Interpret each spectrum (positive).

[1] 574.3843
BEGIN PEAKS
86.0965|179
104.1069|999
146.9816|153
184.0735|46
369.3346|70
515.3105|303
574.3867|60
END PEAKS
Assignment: C28H58NNaO7P+; most likely C28H58NO7P as [M+Na]+. No structure assigned. Class: Glycerophospholipids. RT 7.7 min.
Peak assignments: m/z 86.0965 C5H12N+; m/z 104.1069 C5H14NO+; m/z 146.9816 C2H5NaO4P+; m/z 515.3105 C25H49NaO7P+ loss of C3H9N; m/z 574.3867 precursor

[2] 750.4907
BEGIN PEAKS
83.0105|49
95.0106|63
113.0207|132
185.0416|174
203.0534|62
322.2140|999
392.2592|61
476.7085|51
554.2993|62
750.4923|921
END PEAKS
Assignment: Unknown. RT 8.5 min.

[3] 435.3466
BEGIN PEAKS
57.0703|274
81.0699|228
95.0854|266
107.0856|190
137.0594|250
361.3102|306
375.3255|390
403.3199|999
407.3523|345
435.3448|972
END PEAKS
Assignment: The ion is C27H47O4+. RT 8.7 min.
Peak assignments: m/z 57.0703 C4H9+; m/z 81.0699 C6H9+; m/z 95.0854 C7H11+; m/z 107.0856 C8H11+; m/z 137.0594 C8H9O2+; m/z 361.3102 C24H41O2+ loss of C3H6O2; m/z 375.3255 C25H43O2+ loss of C2H4O2; m/z 403.3199 C26H43O3+ loss of CH4O; m/z 407.3523 C26H47O3+ loss of CO; m/z 435.3448 precursor

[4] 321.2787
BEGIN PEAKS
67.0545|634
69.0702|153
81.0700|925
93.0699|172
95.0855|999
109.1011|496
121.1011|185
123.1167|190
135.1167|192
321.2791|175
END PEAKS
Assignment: The ion is C21H37O2+. RT 8.0 min.
Peak assignments: m/z 67.0545 C5H7+; m/z 69.0702 C5H9+; m/z 81.0700 C6H9+; m/z 93.0699 C7H9+; m/z 95.0855 C7H11+; m/z 109.1011 C8H13+; m/z 121.1011 C9H13+; m/z 123.1167 C9H15+; m/z 135.1167 C10H15+; m/z 321.2791 precursor

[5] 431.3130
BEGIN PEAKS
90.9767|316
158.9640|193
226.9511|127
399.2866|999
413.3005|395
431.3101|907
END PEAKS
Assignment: No annotation. RT 8.6 min.

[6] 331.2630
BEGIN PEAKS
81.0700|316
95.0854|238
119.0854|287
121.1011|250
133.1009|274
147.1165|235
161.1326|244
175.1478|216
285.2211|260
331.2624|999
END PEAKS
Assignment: Lipid FA 20:5 ethyl ester (C22H34O2, [M+H]+), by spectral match. RT 8.7 min.
Peak assignments: m/z 81.0700 C6H9+; m/z 95.0854 C7H11+; m/z 119.0854 C9H11+; m/z 121.1011 C9H13+; m/z 133.1009 C10H13+; m/z 147.1165 C11H15+; m/z 161.1326 C12H17+; m/z 175.1478 C13H19+; m/z 285.2211 C20H29O+ loss of C2H6O; m/z 331.2624 precursor

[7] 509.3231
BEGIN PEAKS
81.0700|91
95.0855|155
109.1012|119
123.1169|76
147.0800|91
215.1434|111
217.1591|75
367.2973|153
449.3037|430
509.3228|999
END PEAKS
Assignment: C30H46NaO5+; most likely C30H46O5 as [M+Na]+. No structure assigned. RT 8.2 min.
Peak assignments: m/z 81.0700 C6H9+; m/z 95.0855 C7H11+; m/z 109.1012 C8H13+; m/z 123.1169 C9H15+; m/z 147.0800 C10H11O+; m/z 215.1434 C15H19O+; m/z 217.1591 C15H21O+; m/z 367.2973 C24H40NaO+; m/z 449.3037 C30H41O3+ loss of H5NaO2; m/z 509.3228 precursor

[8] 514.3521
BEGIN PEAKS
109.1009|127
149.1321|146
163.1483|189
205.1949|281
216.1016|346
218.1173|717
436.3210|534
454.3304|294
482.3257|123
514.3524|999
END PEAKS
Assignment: The ion is C31H48NO5+. RT 8.5 min.
Peak assignments: m/z 109.1009 C8H13+; m/z 149.1321 C11H17+; m/z 163.1483 C12H19+; m/z 205.1949 C15H25+; m/z 216.1016 C13H14NO2+; m/z 218.1173 C13H16NO2+; m/z 436.3210 C29H42NO2+ loss of C2H6O3; m/z 454.3304 C29H44NO3+ loss of C2H4O2; m/z 482.3257 C30H44NO4+ loss of CH4O; m/z 514.3524 precursor

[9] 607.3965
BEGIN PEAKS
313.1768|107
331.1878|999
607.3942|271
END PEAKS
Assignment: C36H56NaO6+; most likely C36H56O6 as [M+Na]+. No structure assigned. RT 7.9 min.
Peak assignments: m/z 313.1768 C18H26NaO3+; m/z 331.1878 C18H28NaO4+; m/z 607.3942 precursor

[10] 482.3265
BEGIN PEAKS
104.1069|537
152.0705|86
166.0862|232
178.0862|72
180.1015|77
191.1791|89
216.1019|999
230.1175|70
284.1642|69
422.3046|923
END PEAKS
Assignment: The ion is C30H44NO4+. RT 8.3 min.
Peak assignments: m/z 104.1069 C5H14NO+; m/z 152.0705 C8H10NO2+; m/z 166.0862 C9H12NO2+; m/z 178.0862 C10H12NO2+; m/z 180.1015 C10H14NO2+; m/z 191.1791 C14H23+; m/z 216.1019 C13H14NO2+; m/z 230.1175 C14H16NO2+; m/z 284.1642 C18H22NO2+; m/z 422.3046 C28H40NO2+ loss of C2H4O2

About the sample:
Source given for the study: environmental samples
Instrument: Q Exactive
Preparation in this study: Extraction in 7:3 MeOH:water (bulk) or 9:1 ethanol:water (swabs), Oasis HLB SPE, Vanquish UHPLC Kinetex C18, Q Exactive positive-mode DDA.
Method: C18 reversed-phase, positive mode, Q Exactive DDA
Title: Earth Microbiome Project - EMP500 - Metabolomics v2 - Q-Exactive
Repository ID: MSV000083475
